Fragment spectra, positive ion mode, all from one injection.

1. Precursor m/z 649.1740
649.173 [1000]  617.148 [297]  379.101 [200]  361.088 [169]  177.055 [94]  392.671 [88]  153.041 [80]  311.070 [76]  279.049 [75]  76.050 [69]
Ion C28H34NaO16+, likely [M+Na]+ of C28H34O16; structure open. Confidence 0.95. RT 288 s.
Annotated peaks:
- m/z 177.055 C10H9O3+
- m/z 279.049 C11H12NaO7+
- m/z 311.070 C21H11O3+
- m/z 361.088 C16H18NaO8+
- m/z 379.101 C16H20NaO9+
- m/z 617.148 C27H30NaO15+
- m/z 649.173 C28H34NaO16+ (precursor)

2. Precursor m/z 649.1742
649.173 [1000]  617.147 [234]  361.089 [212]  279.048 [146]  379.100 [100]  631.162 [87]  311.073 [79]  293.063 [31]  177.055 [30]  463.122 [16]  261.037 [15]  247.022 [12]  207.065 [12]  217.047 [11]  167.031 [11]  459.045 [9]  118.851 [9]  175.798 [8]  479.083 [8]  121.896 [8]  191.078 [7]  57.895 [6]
Ion C28H34NaO16+, likely [M+Na]+ of C28H34O16; structure open. Confidence 0.99. RT 287 s.
Annotated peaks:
- m/z 167.031 C6H8NaO4+
- m/z 177.055 C10H9O3+
- m/z 207.065 C11H11O4+
- m/z 217.047 C10H10NaO4+
- m/z 247.022 C10H8NaO6+
- m/z 261.037 C11H10NaO6+
- m/z 279.048 C11H12NaO7+
- m/z 293.063 C12H14NaO7+
- m/z 311.073 C12H16NaO8+
- m/z 361.089 C16H18NaO8+
- m/z 379.100 C16H20NaO9+
- m/z 617.147 C27H30NaO15+
- m/z 631.162 C28H32NaO15+
- m/z 649.173 C28H34NaO16+ (precursor)

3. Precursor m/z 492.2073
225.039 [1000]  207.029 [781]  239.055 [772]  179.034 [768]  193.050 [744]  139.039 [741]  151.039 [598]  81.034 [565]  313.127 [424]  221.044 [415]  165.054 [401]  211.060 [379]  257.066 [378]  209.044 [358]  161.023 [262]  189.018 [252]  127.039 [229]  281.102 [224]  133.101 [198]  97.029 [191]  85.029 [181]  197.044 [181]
Ion C21H34NO12+, likely [M+NH4]+ of C21H30O12; structure open. Confidence 0.99. RT 284 s.
Annotated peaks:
- m/z 81.034 C5H5O+
- m/z 85.029 C4H5O2+
- m/z 97.029 C5H5O2+
- m/z 127.039 C6H7O3+
- m/z 133.101 C10H13+
- m/z 139.039 C7H7O3+
- m/z 151.039 C8H7O3+
- m/z 161.023 C9H5O3+
- m/z 165.054 C9H9O3+
- m/z 179.034 C9H7O4+
- m/z 193.050 C10H9O4+
- m/z 197.044 C9H9O5+
- m/z 207.029 C10H7O5+
- m/z 209.044 C10H9O5+
- m/z 211.060 C10H11O5+
- m/z 221.044 C11H9O5+
- m/z 225.039 C10H9O6+
- m/z 239.055 C11H11O6+
- m/z 257.066 C11H13O7+
- m/z 281.102 C14H17O6+

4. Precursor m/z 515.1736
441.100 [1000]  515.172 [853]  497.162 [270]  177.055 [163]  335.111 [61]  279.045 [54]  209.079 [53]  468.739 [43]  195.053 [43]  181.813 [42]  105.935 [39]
Ion C21H32NaO13+, likely [M+Na]+ of C21H32O13; structure open. Confidence 0.97. RT 284 s.
Annotated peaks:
- m/z 177.055 C10H9O3+
- m/z 209.079 C9H14NaO4+
- m/z 335.111 C15H20NaO7+
- m/z 441.100 C17H22NaO12+
- m/z 497.162 C21H30NaO12+
- m/z 515.172 C21H32NaO13+ (precursor)

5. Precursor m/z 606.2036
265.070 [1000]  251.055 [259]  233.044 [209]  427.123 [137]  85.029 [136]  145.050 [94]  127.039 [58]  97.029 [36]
Ion C25H36NO16+, likely [M+NH4]+ of C25H32O16; structure open. Confidence 0.98. RT 292 s.
Annotated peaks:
- m/z 85.029 C4H5O2+
- m/z 127.039 C6H7O3+
- m/z 145.050 C6H9O4+
- m/z 233.044 C12H9O5+
- m/z 251.055 C12H11O6+
- m/z 265.070 C13H13O6+
- m/z 427.123 C19H23O11+

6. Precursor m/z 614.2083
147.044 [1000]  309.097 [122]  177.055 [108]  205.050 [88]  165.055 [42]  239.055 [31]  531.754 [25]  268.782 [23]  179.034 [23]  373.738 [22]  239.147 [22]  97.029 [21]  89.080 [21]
Ion C27H36NO15+, likely [M+NH4]+ of C27H32O15; structure open. Confidence 0.95. RT 285 s.
Annotated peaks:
- m/z 147.044 C9H7O2+
- m/z 165.055 C9H9O3+
- m/z 177.055 C10H9O3+
- m/z 205.050 C11H9O4+
- m/z 309.097 C15H17O7+

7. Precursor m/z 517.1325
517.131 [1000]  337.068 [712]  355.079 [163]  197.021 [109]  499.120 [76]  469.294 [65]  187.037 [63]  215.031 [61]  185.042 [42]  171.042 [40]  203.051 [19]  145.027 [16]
Ion C23H26NaO12+, likely [M+Na]+ of C23H26O12; structure open. Likely class: Prenol lipids. Confidence 0.99. RT 285 s.
Annotated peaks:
- m/z 171.042 C9H8NaO2+
- m/z 185.042 C6H10NaO5+
- m/z 187.037 C9H8NaO3+
- m/z 197.021 C10H6NaO3+
- m/z 215.031 C10H8NaO4+
- m/z 337.068 C17H14NaO6+
- m/z 355.079 C17H16NaO7+
- m/z 499.120 C23H24NaO11+
- m/z 517.131 C23H26NaO12+ (precursor)
Chance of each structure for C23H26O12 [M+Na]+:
- 44% O=C(O)C1=COC(OC2OC(CO)C(O)C(O)C2O)C2C(COC(=O)c3ccccc3)=CCC12O
- 56% none of these

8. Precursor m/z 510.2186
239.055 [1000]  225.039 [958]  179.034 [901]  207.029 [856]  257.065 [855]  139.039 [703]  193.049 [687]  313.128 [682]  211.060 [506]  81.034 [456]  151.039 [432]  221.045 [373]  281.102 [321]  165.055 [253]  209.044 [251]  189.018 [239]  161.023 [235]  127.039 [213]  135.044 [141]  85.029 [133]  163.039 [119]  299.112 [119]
Ion C21H36NO13+, likely [M+NH4]+ of C21H32O13; structure open. Confidence 1.00. RT 284 s.
Annotated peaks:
- m/z 81.034 C5H5O+
- m/z 85.029 C4H5O2+
- m/z 127.039 C6H7O3+
- m/z 135.044 C8H7O2+
- m/z 139.039 C7H7O3+
- m/z 151.039 C8H7O3+
- m/z 161.023 C9H5O3+
- m/z 163.039 C9H7O3+
- m/z 165.055 C9H9O3+
- m/z 179.034 C9H7O4+
- m/z 193.049 C10H9O4+
- m/z 207.029 C10H7O5+
- m/z 209.044 C10H9O5+
- m/z 211.060 C10H11O5+
- m/z 221.045 C11H9O5+
- m/z 225.039 C10H9O6+
- m/z 239.055 C11H11O6+
- m/z 257.065 C11H13O7+
- m/z 299.112 C14H19O7+
- m/z 313.128 C15H21O7+

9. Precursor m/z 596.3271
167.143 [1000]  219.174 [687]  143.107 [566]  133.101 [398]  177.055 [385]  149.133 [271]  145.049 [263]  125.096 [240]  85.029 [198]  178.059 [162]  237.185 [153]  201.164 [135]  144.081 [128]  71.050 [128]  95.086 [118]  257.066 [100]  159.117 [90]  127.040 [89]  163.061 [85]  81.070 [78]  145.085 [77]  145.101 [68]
Ion C27H50NO13+, likely [M+NH4]+ of C27H46O13; structure open. Confidence 0.96. RT 286 s.
Annotated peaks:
- m/z 71.050 C4H7O+
- m/z 81.070 C6H9+
- m/z 85.029 C4H5O2+
- m/z 95.086 C7H11+
- m/z 125.096 C8H13O+
- m/z 127.040 C6H7O3+
- m/z 133.101 C10H13+
- m/z 143.107 C8H15O2+
- m/z 145.049 C6H9O4+
- m/z 145.101 C11H13+
- m/z 149.133 C11H17+
- m/z 159.117 C12H15+
- m/z 163.061 C6H11O5+
- m/z 167.143 C11H19O+
- m/z 177.055 C10H9O3+
- m/z 201.164 C15H21+
- m/z 219.174 C15H23O+
- m/z 237.185 C15H25O2+
- m/z 257.066 C11H13O7+

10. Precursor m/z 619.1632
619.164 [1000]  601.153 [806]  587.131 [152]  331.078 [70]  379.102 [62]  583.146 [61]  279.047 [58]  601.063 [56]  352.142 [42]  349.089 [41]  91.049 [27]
Ion C27H32NaO15+, likely [M+Na]+ of C27H32O15; structure open. Confidence 0.96. RT 284 s.
Annotated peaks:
- m/z 279.047 C11H12NaO7+
- m/z 331.078 C15H16NaO7+
- m/z 349.089 C15H18NaO8+
- m/z 601.153 C27H30NaO14+
- m/z 619.164 C27H32NaO15+ (precursor)

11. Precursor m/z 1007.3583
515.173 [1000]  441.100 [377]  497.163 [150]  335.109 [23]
Unknown. RT 282 s.

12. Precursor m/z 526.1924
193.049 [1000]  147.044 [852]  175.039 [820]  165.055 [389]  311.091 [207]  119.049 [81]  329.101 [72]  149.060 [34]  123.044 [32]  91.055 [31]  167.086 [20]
Level 3: related to the [M+NH4]+ ion of Asperulosidic acid, CC(=O)OCC1=CC(O)C2C(C(=O)O)=COC(OC3OC(CO)C(O)C(O)C3O)C12, with +C6H4 (+76.0313 Da). (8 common, 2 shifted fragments) Likely C24H28O12, observed as [M+NH4]+. The scaffold is a hypothesis. RT 292 s.
Annotated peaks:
- m/z 91.055 C7H7+
- m/z 119.049 C8H7O+
- m/z 123.044 C7H7O2+
- m/z 147.044 C9H7O2+
- m/z 149.060 C9H9O2+
- m/z 165.055 C9H9O3+
- m/z 167.086 C13H11+
- m/z 175.039 C10H7O3+
- m/z 193.049 C10H9O4+
- m/z 329.101 C18H17O6+

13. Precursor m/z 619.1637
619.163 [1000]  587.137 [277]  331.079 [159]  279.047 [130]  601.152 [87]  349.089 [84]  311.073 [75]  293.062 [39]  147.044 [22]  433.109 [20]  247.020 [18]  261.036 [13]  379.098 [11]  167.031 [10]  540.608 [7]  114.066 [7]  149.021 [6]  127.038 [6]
Ion C27H32NaO15+, likely [M+Na]+ of C27H32O15; structure open. Confidence 0.99. RT 282 s.
Annotated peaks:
- m/z 147.044 C9H7O2+
- m/z 279.047 C11H12NaO7+
- m/z 311.073 C12H16NaO8+
- m/z 331.079 C15H16NaO7+
- m/z 349.089 C15H18NaO8+
- m/z 433.109 C19H22NaO10+
- m/z 587.137 C26H28NaO14+
- m/z 601.152 C27H30NaO14+
- m/z 619.163 C27H32NaO15+ (precursor)

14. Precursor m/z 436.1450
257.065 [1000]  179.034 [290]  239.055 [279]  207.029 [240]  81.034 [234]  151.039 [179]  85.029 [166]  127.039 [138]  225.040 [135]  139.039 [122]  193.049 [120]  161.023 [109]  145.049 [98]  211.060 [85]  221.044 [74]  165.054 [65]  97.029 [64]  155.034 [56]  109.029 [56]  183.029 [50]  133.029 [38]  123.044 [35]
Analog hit: a known compound | COC(=O)C1=COC(OC2OC(CO)C(O)C(O)C2O)C2C(C)CC(=O)C12O | [M+NH4]+ | delta +13.9793 | +O -H2. (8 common, 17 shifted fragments) That gives C17H22O12 ([M+NH4]+). Treat the relationship as a lead only. RT 283 s.
Annotated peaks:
- m/z 81.034 C5H5O+
- m/z 85.029 C4H5O2+
- m/z 97.029 C5H5O2+
- m/z 109.029 C6H5O2+
- m/z 123.044 C7H7O2+
- m/z 127.039 C6H7O3+
- m/z 133.029 C8H5O2+
- m/z 145.049 C6H9O4+
- m/z 151.039 C8H7O3+
- m/z 155.034 C7H7O4+
- m/z 161.023 C9H5O3+
- m/z 165.054 C9H9O3+
- m/z 179.034 C9H7O4+
- m/z 193.049 C10H9O4+
- m/z 207.029 C10H7O5+
- m/z 211.060 C10H11O5+
- m/z 221.044 C11H9O5+
- m/z 225.040 C10H9O6+
- m/z 239.055 C11H11O6+
- m/z 257.065 C11H13O7+

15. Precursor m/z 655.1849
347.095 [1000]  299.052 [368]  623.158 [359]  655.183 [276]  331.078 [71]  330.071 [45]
Ion C27H36NaO17+, likely [M+Na]+ of C27H36O17; structure open. Confidence 0.99. RT 293 s.
Annotated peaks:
- m/z 299.052 C14H12NaO6+
- m/z 331.078 C15H16NaO7+
- m/z 347.095 C12H20NaO10+
- m/z 623.158 C26H32NaO16+
- m/z 655.183 C27H36NaO17+ (precursor)

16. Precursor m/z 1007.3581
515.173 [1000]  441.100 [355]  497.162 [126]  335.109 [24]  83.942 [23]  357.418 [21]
No annotation. RT 284 s.

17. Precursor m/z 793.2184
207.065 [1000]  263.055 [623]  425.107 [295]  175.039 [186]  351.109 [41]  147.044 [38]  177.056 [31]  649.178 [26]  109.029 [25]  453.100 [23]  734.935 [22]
No annotation. RT 288 s.

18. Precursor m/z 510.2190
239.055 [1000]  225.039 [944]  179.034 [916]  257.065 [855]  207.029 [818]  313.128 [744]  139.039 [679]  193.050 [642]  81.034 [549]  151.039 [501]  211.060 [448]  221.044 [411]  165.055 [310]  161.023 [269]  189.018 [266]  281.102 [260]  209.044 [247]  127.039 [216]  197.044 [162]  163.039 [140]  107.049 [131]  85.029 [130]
Ion C21H36NO13+, likely [M+NH4]+ of C21H32O13; structure open. Confidence 1.00. RT 282 s.
Annotated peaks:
- m/z 81.034 C5H5O+
- m/z 85.029 C4H5O2+
- m/z 107.049 C7H7O+
- m/z 127.039 C6H7O3+
- m/z 139.039 C7H7O3+
- m/z 151.039 C8H7O3+
- m/z 161.023 C9H5O3+
- m/z 163.039 C9H7O3+
- m/z 165.055 C9H9O3+
- m/z 179.034 C9H7O4+
- m/z 193.050 C10H9O4+
- m/z 197.044 C9H9O5+
- m/z 207.029 C10H7O5+
- m/z 209.044 C10H9O5+
- m/z 211.060 C10H11O5+
- m/z 221.044 C11H9O5+
- m/z 225.039 C10H9O6+
- m/z 239.055 C11H11O6+
- m/z 257.065 C11H13O7+
- m/z 313.128 C15H21O7+

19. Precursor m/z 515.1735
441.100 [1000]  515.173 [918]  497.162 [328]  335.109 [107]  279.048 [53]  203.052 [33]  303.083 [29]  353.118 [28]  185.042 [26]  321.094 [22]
Ion C21H32NaO13+, likely [M+Na]+ of C21H32O13; structure open. Confidence 0.98. RT 283 s.
Annotated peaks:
- m/z 279.048 C11H12NaO7+
- m/z 335.109 C15H20NaO7+
- m/z 441.100 C17H22NaO12+
- m/z 497.162 C21H30NaO12+
- m/z 515.173 C21H32NaO13+ (precursor)

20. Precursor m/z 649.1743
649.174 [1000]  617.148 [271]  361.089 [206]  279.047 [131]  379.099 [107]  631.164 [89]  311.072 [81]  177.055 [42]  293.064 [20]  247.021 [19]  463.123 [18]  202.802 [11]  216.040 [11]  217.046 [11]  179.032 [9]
Ion C28H34NaO16+, likely [M+Na]+ of C28H34O16; structure open. Confidence 0.99. RT 286 s.
Annotated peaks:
- m/z 177.055 C10H9O3+
- m/z 247.021 C10H8NaO6+
- m/z 279.047 C11H12NaO7+
- m/z 293.064 C12H14NaO7+
- m/z 361.089 C16H18NaO8+
- m/z 379.099 C16H20NaO9+
- m/z 617.148 C27H30NaO15+
- m/z 631.164 C28H32NaO15+
- m/z 649.174 C28H34NaO16+ (precursor)

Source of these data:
Species: Pentas
Mass spectrometer: Orbitrap Fusion
Material: leaf
Setting: botanical garden, adult live plants
Dataset: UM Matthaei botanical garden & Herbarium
